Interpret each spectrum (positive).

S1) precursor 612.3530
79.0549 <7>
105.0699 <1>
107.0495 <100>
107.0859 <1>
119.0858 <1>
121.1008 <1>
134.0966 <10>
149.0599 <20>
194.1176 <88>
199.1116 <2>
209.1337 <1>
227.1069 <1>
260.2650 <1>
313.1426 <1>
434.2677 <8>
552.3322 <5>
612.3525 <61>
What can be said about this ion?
C35H50NO8+; most likely C35H49NO8 as [M+H]+. No structure assigned. Likely class: Prenol lipids. (p = 1.00). Collision energy 27.5.
Peak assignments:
612.3525 = C35H50NO8+ precursor
552.3322 = C33H46NO6+ (C2H4O2 lost)
194.1176 = C11H16NO2+
149.0599 = C9H9O2+
134.0966 = C9H12N+
107.0495 = C7H7O+
79.0549 = C6H7+
Structure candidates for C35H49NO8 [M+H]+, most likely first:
C=C1C(OC(=O)CC(c2ccccc2)N(C)C)CCC2(C)C(O)C(OC(C)=O)C3=C(C)C(OC(C)=O)CC(C(O)C12)C3(C)C, p=0.30
C=C1C(OC(=O)CC(c2ccccc2)N(C)C)CCC2(C)C1CC1(O)CC(OC(C)=O)C(C)=C(C(O)C2OC(C)=O)C1(C)C, p=0.08
other, p=0.62

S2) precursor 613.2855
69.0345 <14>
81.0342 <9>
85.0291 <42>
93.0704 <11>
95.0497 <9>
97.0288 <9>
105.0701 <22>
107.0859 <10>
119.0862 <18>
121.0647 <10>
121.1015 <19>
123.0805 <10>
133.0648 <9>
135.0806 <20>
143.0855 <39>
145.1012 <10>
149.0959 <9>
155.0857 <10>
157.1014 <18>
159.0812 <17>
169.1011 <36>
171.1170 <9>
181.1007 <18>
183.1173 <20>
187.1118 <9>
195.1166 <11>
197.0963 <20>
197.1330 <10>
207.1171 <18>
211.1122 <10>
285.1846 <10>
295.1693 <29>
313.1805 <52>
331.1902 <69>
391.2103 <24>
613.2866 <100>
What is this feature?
The ion is C30H45O13+. (p = 1.00). Collision energy 27.5.
Peak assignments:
613.2866 = C30H45O13+ precursor
331.1902 = C20H27O4+
313.1805 = C20H25O3+
295.1693 = C20H23O2+
285.1846 = C19H25O2+
211.1122 = C15H15O+
207.1171 = C16H15+
197.1330 = C15H17+
197.0963 = C14H13O+
195.1166 = C15H15+
187.1118 = C13H15O+
183.1173 = C14H15+
181.1007 = C14H13+
171.1170 = C13H15+
169.1011 = C13H13+
159.0812 = C11H11O+
157.1014 = C12H13+
155.0857 = C12H11+
149.0959 = C10H13O+
145.1012 = C11H13+
143.0855 = C11H11+
135.0806 = C9H11O+
133.0648 = C9H9O+
123.0805 = C8H11O+
121.1015 = C9H13+
121.0647 = C8H9O+
119.0862 = C9H11+
107.0859 = C8H11+
105.0701 = C8H9+
97.0288 = C5H5O2+
95.0497 = C6H7O+
93.0704 = C7H9+
85.0291 = C4H5O2+
81.0342 = C5H5O+
69.0345 = C4H5O+

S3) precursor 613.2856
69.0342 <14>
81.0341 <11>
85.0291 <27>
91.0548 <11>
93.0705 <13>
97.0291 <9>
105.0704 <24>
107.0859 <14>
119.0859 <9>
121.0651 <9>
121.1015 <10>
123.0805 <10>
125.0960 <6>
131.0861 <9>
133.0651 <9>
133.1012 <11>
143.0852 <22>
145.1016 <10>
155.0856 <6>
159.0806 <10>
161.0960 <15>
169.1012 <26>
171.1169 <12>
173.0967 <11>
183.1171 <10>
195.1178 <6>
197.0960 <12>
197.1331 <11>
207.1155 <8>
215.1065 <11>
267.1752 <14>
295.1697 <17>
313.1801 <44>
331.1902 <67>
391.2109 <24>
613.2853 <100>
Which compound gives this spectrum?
The ion is C30H45O13+. (p = 1.00). Collision energy 27.5.
Peak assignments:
613.2853 = C30H45O13+ precursor
391.2109 = C22H31O6+
331.1902 = C20H27O4+
313.1801 = C20H25O3+
295.1697 = C20H23O2+
267.1752 = C19H23O+
215.1065 = C14H15O2+
197.1331 = C15H17+
197.0960 = C14H13O+
195.1178 = C15H15+
183.1171 = C14H15+
173.0967 = C12H13O+
171.1169 = C13H15+
169.1012 = C13H13+
161.0960 = C11H13O+
159.0806 = C11H11O+
155.0856 = C12H11+
145.1016 = C11H13+
143.0852 = C11H11+
133.1012 = C10H13+
133.0651 = C9H9O+
131.0861 = C10H11+
125.0960 = C8H13O+
123.0805 = C8H11O+
121.1015 = C9H13+
121.0651 = C8H9O+
119.0859 = C9H11+
107.0859 = C8H11+
105.0704 = C8H9+
97.0291 = C5H5O2+
93.0705 = C7H9+
91.0548 = C7H7+
85.0291 = C4H5O2+
81.0341 = C5H5O+
69.0342 = C4H5O+

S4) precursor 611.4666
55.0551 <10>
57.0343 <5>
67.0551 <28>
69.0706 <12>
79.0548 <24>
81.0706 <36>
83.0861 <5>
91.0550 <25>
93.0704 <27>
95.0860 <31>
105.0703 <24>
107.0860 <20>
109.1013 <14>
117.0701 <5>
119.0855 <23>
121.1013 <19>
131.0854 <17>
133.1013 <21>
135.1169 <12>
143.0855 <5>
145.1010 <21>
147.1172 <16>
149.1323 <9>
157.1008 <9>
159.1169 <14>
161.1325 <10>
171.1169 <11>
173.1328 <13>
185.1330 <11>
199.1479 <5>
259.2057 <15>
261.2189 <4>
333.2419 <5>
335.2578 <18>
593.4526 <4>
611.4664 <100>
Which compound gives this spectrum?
The ion is C39H63O5+. (p = 0.99). Collision energy 27.5.
Peak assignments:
611.4664 = C39H63O5+ precursor
335.2578 = C21H35O3+
333.2419 = C21H33O3+
259.2057 = C18H27O+
199.1479 = C15H19+
185.1330 = C14H17+
173.1328 = C13H17+
171.1169 = C13H15+
161.1325 = C12H17+
159.1169 = C12H15+
157.1008 = C12H13+
149.1323 = C11H17+
147.1172 = C11H15+
145.1010 = C11H13+
143.0855 = C11H11+
135.1169 = C10H15+
133.1013 = C10H13+
131.0854 = C10H11+
121.1013 = C9H13+
119.0855 = C9H11+
117.0701 = C9H9+
109.1013 = C8H13+
107.0860 = C8H11+
105.0703 = C8H9+
95.0860 = C7H11+
93.0704 = C7H9+
91.0550 = C7H7+
83.0861 = C6H11+
81.0706 = C6H9+
79.0548 = C6H7+
69.0706 = C5H9+
67.0551 = C5H7+
57.0343 = C3H5O+
55.0551 = C4H7+

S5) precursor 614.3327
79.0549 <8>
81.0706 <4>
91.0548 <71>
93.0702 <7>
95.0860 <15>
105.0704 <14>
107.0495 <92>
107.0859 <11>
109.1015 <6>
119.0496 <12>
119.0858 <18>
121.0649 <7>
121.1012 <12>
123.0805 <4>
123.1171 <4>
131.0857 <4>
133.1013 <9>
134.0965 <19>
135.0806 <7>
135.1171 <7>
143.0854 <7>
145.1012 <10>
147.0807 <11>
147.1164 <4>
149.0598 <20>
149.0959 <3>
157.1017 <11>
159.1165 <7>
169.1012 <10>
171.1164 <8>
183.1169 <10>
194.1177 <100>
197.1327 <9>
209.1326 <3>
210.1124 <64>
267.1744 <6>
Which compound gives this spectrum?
The ion is C34H48NO9+. (p = 1.00). Collision energy 27.5.
Peak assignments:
267.1744 = C19H23O+
210.1124 = C11H16NO3+
197.1327 = C15H17+
194.1177 = C11H16NO2+
183.1169 = C14H15+
171.1164 = C13H15+
169.1012 = C13H13+
159.1165 = C12H15+
157.1017 = C12H13+
149.0598 = C9H9O2+
147.0807 = C10H11O+
145.1012 = C11H13+
143.0854 = C11H11+
135.1171 = C10H15+
135.0806 = C9H11O+
134.0965 = C9H12N+
133.1013 = C10H13+
121.1012 = C9H13+
121.0649 = C8H9O+
119.0858 = C9H11+
119.0496 = C8H7O+
109.1015 = C8H13+
107.0859 = C8H11+
107.0495 = C7H7O+
105.0704 = C8H9+
95.0860 = C7H11+
93.0702 = C7H9+
91.0548 = C7H7+
79.0549 = C6H7+

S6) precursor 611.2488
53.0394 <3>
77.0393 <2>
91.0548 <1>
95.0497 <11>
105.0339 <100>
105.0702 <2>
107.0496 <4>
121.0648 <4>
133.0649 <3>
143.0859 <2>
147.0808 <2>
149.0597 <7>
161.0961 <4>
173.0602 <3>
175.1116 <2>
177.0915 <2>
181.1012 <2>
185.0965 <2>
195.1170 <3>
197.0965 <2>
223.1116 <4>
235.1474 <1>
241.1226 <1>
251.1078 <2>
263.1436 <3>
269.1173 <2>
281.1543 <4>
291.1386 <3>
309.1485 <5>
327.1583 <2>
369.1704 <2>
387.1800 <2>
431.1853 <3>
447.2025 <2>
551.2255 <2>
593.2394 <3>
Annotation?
The ion is C33H39O11+. (p = 0.99). Collision energy 27.5.
Peak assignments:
309.1485 = C20H21O3+
161.0961 = C11H13O+
149.0597 = C9H9O2+
105.0339 = C7H5O+
95.0497 = C6H7O+
Structure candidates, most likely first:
7-Acetylbaccatin III, CC(=O)OC1C(=O)C2(C)C(OC(C)=O)CC3OCC3(OC(C)=O)C2C(OC(=O)c2ccccc2)C2(O)CC(O)C(C)=C1C2(C)C as [M+H-H2O]+, p=0.07
C=C1C(=O)CC(OC(C)=O)C2(C)C(OC(C)=O)C(OC(=O)c3ccccc3)C3=C(C)C(=O)CC3(C(C)(C)O)C(OC(C)=O)C12 as [M+H]+, p=0.03
other, p=0.90

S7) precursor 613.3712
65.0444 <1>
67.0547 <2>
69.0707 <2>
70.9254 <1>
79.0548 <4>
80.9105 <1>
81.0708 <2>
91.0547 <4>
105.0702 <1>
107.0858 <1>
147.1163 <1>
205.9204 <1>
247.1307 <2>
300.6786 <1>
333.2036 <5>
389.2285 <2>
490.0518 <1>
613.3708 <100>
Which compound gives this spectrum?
The ion is C34H54NaO8+. (p = 0.91). Collision energy 27.5.
Peak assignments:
613.3708 = C34H54NaO8+ precursor
333.2036 = C18H30NaO4+
247.1307 = C13H20NaO3+
147.1163 = C11H15+
107.0858 = C8H11+
105.0702 = C8H9+
91.0547 = C7H7+
81.0708 = C6H9+
79.0548 = C6H7+
69.0707 = C5H9+
67.0547 = C5H7+

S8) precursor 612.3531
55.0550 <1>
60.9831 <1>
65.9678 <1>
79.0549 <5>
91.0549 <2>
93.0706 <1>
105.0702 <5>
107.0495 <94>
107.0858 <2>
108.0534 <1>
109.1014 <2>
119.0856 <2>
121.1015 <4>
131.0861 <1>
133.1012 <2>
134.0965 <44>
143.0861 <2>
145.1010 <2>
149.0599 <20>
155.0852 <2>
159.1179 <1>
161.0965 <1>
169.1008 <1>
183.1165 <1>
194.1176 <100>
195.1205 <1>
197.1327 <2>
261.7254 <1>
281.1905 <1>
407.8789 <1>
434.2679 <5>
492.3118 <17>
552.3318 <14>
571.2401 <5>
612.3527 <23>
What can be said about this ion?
C35H50NO8+; most likely C35H49NO8 as [M+H]+. No structure assigned. Likely class: Prenol lipids. (p = 0.98). Collision energy 27.5.
Peak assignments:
612.3527 = C35H50NO8+ precursor
552.3318 = C33H46NO6+ (C2H4O2 lost)
492.3118 = C31H42NO4+
194.1176 = C11H16NO2+
149.0599 = C9H9O2+
134.0965 = C9H12N+
107.0495 = C7H7O+
105.0702 = C8H9+
79.0549 = C6H7+
Structure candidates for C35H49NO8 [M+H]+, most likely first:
C=C1C(OC(=O)CC(c2ccccc2)N(C)C)CCC2(C)C(O)C(OC(C)=O)C3=C(C)C(OC(C)=O)CC(C(O)C12)C3(C)C, p=0.30
C=C1C(OC(=O)CC(c2ccccc2)N(C)C)CCC2(C)C1CC1(O)CC(OC(C)=O)C(C)=C(C(O)C2OC(C)=O)C1(C)C, p=0.08
other, p=0.62

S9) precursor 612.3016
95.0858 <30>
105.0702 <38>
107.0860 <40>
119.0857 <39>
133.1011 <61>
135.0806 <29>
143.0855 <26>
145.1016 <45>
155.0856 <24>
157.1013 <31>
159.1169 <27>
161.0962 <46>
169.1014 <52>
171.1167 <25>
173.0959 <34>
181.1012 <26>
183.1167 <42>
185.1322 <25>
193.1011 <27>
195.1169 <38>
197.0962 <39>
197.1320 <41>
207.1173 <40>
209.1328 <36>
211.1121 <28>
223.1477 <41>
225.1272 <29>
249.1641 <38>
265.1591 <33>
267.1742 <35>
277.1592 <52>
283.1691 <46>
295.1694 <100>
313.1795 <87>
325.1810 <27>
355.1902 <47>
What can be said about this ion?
C30H46NO12+; most likely C30H42O12 as [M+NH4]+. No structure assigned. (p = 0.97). Collision energy 27.5.
Peak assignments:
355.1902 = C22H27O4+
325.1810 = C21H25O3+
313.1795 = C20H25O3+
295.1694 = C20H23O2+
283.1691 = C19H23O2+
277.1592 = C20H21O+
267.1742 = C19H23O+
265.1591 = C19H21O+
249.1641 = C19H21+
225.1272 = C16H17O+
223.1477 = C17H19+
211.1121 = C15H15O+
209.1328 = C16H17+
207.1173 = C16H15+
197.1320 = C15H17+
197.0962 = C14H13O+
195.1169 = C15H15+
193.1011 = C15H13+
185.1322 = C14H17+
183.1167 = C14H15+
181.1012 = C14H13+
173.0959 = C12H13O+
171.1167 = C13H15+
169.1014 = C13H13+
161.0962 = C11H13O+
159.1169 = C12H15+
157.1013 = C12H13+
155.0856 = C12H11+
145.1016 = C11H13+
143.0855 = C11H11+
135.0806 = C9H11O+
133.1011 = C10H13+
119.0857 = C9H11+
107.0860 = C8H11+
105.0702 = C8H9+
95.0858 = C7H11+

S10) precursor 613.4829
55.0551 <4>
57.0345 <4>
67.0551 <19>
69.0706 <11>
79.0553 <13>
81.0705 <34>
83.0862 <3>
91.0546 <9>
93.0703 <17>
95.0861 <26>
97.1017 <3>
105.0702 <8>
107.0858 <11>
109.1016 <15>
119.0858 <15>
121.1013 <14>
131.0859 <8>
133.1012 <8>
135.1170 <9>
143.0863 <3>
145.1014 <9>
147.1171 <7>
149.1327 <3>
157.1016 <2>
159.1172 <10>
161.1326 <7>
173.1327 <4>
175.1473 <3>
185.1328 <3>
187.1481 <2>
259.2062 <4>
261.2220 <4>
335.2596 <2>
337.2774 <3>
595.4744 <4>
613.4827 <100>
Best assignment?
C39H65O5+; most likely C39H64O5 as [M+H]+. No structure assigned. Likely class: Glycerolipids. (p = 0.97). Collision energy 27.5.
Peak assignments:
613.4827 = C39H65O5+ precursor
595.4744 = C39H63O4+ (H2O lost)
261.2220 = C18H29O+
259.2062 = C18H27O+
187.1481 = C14H19+
185.1328 = C14H17+
173.1327 = C13H17+
161.1326 = C12H17+
159.1172 = C12H15+
157.1016 = C12H13+
149.1327 = C11H17+
147.1171 = C11H15+
145.1014 = C11H13+
143.0863 = C11H11+
135.1170 = C10H15+
133.1012 = C10H13+
131.0859 = C10H11+
121.1013 = C9H13+
119.0858 = C9H11+
109.1016 = C8H13+
107.0858 = C8H11+
105.0702 = C8H9+
97.1017 = C7H13+
95.0861 = C7H11+
93.0703 = C7H9+
91.0546 = C7H7+
83.0862 = C6H11+
81.0705 = C6H9+
69.0706 = C5H9+
67.0551 = C5H7+
57.0345 = C3H5O+
55.0551 = C4H7+

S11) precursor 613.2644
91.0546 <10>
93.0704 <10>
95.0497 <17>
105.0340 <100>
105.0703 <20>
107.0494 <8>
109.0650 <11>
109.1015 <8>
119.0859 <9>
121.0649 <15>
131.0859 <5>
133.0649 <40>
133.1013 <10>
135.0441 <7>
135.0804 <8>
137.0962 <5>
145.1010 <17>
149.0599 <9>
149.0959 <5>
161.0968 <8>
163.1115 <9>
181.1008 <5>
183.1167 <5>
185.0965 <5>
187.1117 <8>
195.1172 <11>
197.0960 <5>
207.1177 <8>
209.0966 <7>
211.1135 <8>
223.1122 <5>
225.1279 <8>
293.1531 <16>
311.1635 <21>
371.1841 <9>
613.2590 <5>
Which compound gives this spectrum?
C33H41O11+; most likely C33H40O11 as [M+H]+. No structure assigned. Likely class: Prenol lipids. (p = 0.72). Collision energy 27.5.
Peak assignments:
613.2590 = C33H41O11+ precursor
311.1635 = C20H23O3+
293.1531 = C20H21O2+
225.1279 = C16H17O+
223.1122 = C16H15O+
209.0966 = C15H13O+
207.1177 = C16H15+
197.0960 = C14H13O+
195.1172 = C15H15+
187.1117 = C13H15O+
185.0965 = C13H13O+
183.1167 = C14H15+
181.1008 = C14H13+
163.1115 = C11H15O+
161.0968 = C11H13O+
149.0959 = C10H13O+
149.0599 = C9H9O2+
145.1010 = C11H13+
137.0962 = C9H13O+
135.0804 = C9H11O+
135.0441 = C8H7O2+
133.1013 = C10H13+
133.0649 = C9H9O+
131.0859 = C10H11+
121.0649 = C8H9O+
119.0859 = C9H11+
109.1015 = C8H13+
109.0650 = C7H9O+
107.0494 = C7H7O+
105.0703 = C8H9+
105.0340 = C7H5O+
95.0497 = C6H7O+
93.0704 = C7H9+
91.0546 = C7H7+
Structure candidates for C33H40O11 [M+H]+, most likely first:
CC(=O)OC1=C2C(C)C(O)CC(O)(C(OC(=O)c3ccccc3)C3C4(OC(=O)C5CC5)COC4CC(O)C3(C)C1=O)C2(C)C, p=0.07
CC(=O)OC1CC2(O)C(OC(=O)c3ccccc3)C3C4(OC(C)=O)COC4CC4CC43C(O)C(OC(C)=O)C(=C1C)C2(C)C, p=0.04
CC(=O)OC1CC2(O)C(OC(=O)c3ccccc3)C3C4(OC(C)=O)COC4CC(C)C3(C=O)C(OC(C)=O)C(=C1C)C2(C)C, p=0.04
C=C1C(=O)CC(OC(C)=O)C2(C)C(OC(C)=O)C(OC(=O)c3ccccc3)C3=C(C)C(O)CC3(C(C)(C)O)C(OC(C)=O)C12, p=0.04
other, p=0.81

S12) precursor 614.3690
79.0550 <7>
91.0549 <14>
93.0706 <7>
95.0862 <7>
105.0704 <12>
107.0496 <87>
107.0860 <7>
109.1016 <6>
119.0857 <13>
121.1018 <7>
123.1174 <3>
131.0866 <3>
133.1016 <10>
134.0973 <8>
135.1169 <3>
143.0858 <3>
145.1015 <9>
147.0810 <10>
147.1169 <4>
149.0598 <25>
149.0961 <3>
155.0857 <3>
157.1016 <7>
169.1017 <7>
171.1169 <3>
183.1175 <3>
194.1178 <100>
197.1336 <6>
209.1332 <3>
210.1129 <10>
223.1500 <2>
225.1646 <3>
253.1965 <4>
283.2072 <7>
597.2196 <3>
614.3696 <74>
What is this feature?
C35H52NO8+; most likely C35H51NO8 as [M+H]+. No structure assigned. Likely class: Prenol lipids. (p = 0.99). Collision energy 27.5.
Peak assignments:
614.3696 = C35H52NO8+ precursor
210.1129 = C11H16NO3+
197.1336 = C15H17+
194.1178 = C11H16NO2+
169.1017 = C13H13+
157.1016 = C12H13+
149.0598 = C9H9O2+
147.0810 = C10H11O+
145.1015 = C11H13+
134.0973 = C9H12N+
133.1016 = C10H13+
121.1018 = C9H13+
119.0857 = C9H11+
109.1016 = C8H13+
107.0860 = C8H11+
107.0496 = C7H7O+
105.0704 = C8H9+
95.0862 = C7H11+
93.0706 = C7H9+
91.0549 = C7H7+
79.0550 = C6H7+

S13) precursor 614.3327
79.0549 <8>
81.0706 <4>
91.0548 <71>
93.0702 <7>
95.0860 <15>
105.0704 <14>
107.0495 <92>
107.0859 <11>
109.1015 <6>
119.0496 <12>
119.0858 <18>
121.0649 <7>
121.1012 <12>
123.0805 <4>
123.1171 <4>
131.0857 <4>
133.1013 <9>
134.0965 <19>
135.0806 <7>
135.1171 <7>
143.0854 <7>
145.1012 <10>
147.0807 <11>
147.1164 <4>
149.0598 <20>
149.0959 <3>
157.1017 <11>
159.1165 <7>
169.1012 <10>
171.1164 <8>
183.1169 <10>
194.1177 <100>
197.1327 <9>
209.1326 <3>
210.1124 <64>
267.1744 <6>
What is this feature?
The ion is C34H48NO9+. (p = 1.00). Collision energy 27.5.
Peak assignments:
267.1744 = C19H23O+
210.1124 = C11H16NO3+
197.1327 = C15H17+
194.1177 = C11H16NO2+
183.1169 = C14H15+
171.1164 = C13H15+
169.1012 = C13H13+
159.1165 = C12H15+
157.1017 = C12H13+
149.0598 = C9H9O2+
147.0807 = C10H11O+
145.1012 = C11H13+
143.0854 = C11H11+
135.1171 = C10H15+
135.0806 = C9H11O+
134.0965 = C9H12N+
133.1013 = C10H13+
121.1012 = C9H13+
121.0649 = C8H9O+
119.0858 = C9H11+
119.0496 = C8H7O+
109.1015 = C8H13+
107.0859 = C8H11+
107.0495 = C7H7O+
105.0704 = C8H9+
95.0860 = C7H11+
93.0702 = C7H9+
91.0548 = C7H7+
79.0549 = C6H7+

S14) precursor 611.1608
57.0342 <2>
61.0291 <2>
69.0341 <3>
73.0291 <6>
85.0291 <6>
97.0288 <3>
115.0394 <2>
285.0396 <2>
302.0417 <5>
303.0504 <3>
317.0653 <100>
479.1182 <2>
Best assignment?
The ion is C27H31O16+. Likely class: Flavonoids. (p = 1.00). Collision energy 27.5.
Peak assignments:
317.0653 = C16H13O7+
85.0291 = C4H5O2+
73.0291 = C3H5O2+

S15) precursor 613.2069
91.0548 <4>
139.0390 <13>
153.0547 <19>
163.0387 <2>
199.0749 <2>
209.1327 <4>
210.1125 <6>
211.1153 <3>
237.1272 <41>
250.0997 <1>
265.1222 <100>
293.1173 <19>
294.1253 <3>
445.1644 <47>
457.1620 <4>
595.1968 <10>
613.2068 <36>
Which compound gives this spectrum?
Formula only (level 4): C25H30F2N6O10, [M+H]+. Collision energy 27.5.
Peak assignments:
613.2068 = C25H31F2N6O10+ precursor
595.1968 = C25H29F2N6O9+ (H2O lost)
210.1125 = C11H16NO3+
153.0547 = C8H9O3+
139.0390 = C7H7O3+

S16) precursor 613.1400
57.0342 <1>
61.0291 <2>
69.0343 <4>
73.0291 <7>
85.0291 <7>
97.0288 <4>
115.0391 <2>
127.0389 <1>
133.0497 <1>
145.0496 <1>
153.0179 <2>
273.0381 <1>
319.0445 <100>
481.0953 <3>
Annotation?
The ion is C26H29O17+. Likely class: Flavonoids. (p = 1.00). Collision energy 27.5.
Peak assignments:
319.0445 = C15H11O8+
97.0288 = C5H5O2+
85.0291 = C4H5O2+
73.0291 = C3H5O2+

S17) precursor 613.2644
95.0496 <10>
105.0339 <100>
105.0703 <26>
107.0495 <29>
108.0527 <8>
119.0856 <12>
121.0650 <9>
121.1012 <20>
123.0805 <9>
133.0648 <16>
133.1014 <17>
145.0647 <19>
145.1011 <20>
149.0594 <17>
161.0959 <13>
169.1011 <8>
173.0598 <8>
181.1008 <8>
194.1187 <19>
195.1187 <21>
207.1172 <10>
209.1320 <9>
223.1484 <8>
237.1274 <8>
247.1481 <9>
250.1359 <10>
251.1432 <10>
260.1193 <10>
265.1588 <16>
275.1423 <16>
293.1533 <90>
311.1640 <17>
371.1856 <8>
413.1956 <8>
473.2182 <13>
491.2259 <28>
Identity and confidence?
C33H41O11+; most likely C33H40O11 as [M+H]+. No structure assigned. (p = 0.98). Collision energy 27.5.
Peak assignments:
473.2182 = C26H33O8+
413.1956 = C24H29O6+
371.1856 = C22H27O5+
311.1640 = C20H23O3+
293.1533 = C20H21O2+
265.1588 = C19H21O+
260.1193 = C19H16O+•
251.1432 = C18H19O+
250.1359 = C18H18O+•
247.1481 = C19H19+
237.1274 = C17H17O+
223.1484 = C17H19+
209.1320 = C16H17+
207.1172 = C16H15+
181.1008 = C14H13+
173.0598 = C11H9O2+
169.1011 = C13H13+
161.0959 = C11H13O+
149.0594 = C9H9O2+
145.1011 = C11H13+
145.0647 = C10H9O+
133.1014 = C10H13+
133.0648 = C9H9O+
123.0805 = C8H11O+
121.1012 = C9H13+
121.0650 = C8H9O+
119.0856 = C9H11+
107.0495 = C7H7O+
105.0703 = C8H9+
105.0339 = C7H5O+
95.0496 = C6H7O+
Structure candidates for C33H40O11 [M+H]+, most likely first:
C=C1C(=O)CC(OC(C)=O)C2(C)C(OC(C)=O)C(OC(=O)c3ccccc3)C3=C(C)C(O)CC3(C(C)(C)O)C(OC(C)=O)C12, p=0.25
orthosiphol J, C=CC1(C)CC(=O)C2C(O)(C1=O)C(OC(C)=O)CC1C(C)(C)C(OC(C)=O)C(OC(C)=O)C(OC(=O)c3ccccc3)C12C, p=0.05
CC(=O)OC1CC2(O)C(OC(=O)c3ccccc3)C3C4(OC(C)=O)COC4CC(C)C3(C=O)C(OC(C)=O)C(=C1C)C2(C)C, p=0.03
other, p=0.67

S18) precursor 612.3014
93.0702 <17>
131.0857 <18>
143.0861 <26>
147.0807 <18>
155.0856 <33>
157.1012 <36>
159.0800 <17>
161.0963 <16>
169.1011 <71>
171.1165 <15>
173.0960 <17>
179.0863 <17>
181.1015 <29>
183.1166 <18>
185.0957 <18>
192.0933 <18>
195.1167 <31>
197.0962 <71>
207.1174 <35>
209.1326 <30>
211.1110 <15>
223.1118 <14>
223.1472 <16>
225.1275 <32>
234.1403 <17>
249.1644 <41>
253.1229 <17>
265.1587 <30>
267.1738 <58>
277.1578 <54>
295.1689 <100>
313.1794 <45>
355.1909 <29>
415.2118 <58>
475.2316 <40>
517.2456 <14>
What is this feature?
C30H46NO12+; most likely C30H42O12 as [M+NH4]+. No structure assigned. (p = 0.98). Collision energy 27.5.
Peak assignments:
475.2316 = C26H35O8+
415.2118 = C24H31O6+
355.1909 = C22H27O4+
313.1794 = C20H25O3+
295.1689 = C20H23O2+
267.1738 = C19H23O+
265.1587 = C19H21O+
253.1229 = C17H17O2+
249.1644 = C19H21+
234.1403 = C18H18+•
225.1275 = C16H17O+
223.1118 = C16H15O+
211.1110 = C15H15O+
209.1326 = C16H17+
207.1174 = C16H15+
197.0962 = C14H13O+
195.1167 = C15H15+
192.0933 = C15H12+•
185.0957 = C13H13O+
183.1166 = C14H15+
181.1015 = C14H13+
179.0863 = C14H11+
173.0960 = C12H13O+
171.1165 = C13H15+
169.1011 = C13H13+
161.0963 = C11H13O+
159.0800 = C11H11O+
157.1012 = C12H13+
155.0856 = C12H11+
147.0807 = C10H11O+
143.0861 = C11H11+
131.0857 = C10H11+
93.0702 = C7H9+

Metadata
Organism listed for the study: Taxus wallichiana var. chinensis
MS platform: Q Exactive
Title: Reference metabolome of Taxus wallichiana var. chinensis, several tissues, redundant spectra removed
